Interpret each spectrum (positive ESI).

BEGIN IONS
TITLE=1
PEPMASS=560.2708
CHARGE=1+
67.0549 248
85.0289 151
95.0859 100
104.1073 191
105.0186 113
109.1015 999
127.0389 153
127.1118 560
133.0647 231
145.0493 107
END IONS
Ion C26H42NO12+, likely [M+NH4]+ of C26H38O12; structure open. Retention time: 5.5 min.
Annotated peaks: 145.0493: C6H9O4+; 133.0647: C9H9O+; 127.1118: C8H15O+; 127.0389: C6H7O3+; 109.1015: C8H13+; 105.0186: C3H5O4+; 95.0859: C7H11+; 85.0289: C4H5O2+; 67.0549: C5H7+

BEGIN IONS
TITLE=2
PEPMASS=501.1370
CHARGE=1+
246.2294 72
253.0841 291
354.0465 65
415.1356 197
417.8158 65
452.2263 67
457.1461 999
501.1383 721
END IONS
Ion C23H26NaO11+, likely [M+Na]+ of C23H26O11; structure open. Retention time: 5.5 min.
Annotated peaks: 501.1383: C23H26NaO11+ precursor; 457.1461: C22H26NaO9+; 415.1356: C20H24NaO8+; 253.0841: C14H14NaO3+

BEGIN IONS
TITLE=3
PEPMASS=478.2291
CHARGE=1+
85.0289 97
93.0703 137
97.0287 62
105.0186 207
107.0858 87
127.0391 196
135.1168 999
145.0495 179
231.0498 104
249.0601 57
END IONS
Ion C21H36NO11+, likely [M+NH4]+ of C21H32O11; structure open. Retention time: 5.5 min.
Annotated peaks: 249.0601: C9H13O8+; 231.0498: C9H11O7+; 145.0495: C6H9O4+; 135.1168: C10H15+; 127.0391: C6H7O3+; 107.0858: C8H11+; 105.0186: C3H5O4+; 97.0287: C5H5O2+; 93.0703: C7H9+; 85.0289: C4H5O2+

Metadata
Species: Levisticum officinale
MS platform: Orbitrap Fusion
Run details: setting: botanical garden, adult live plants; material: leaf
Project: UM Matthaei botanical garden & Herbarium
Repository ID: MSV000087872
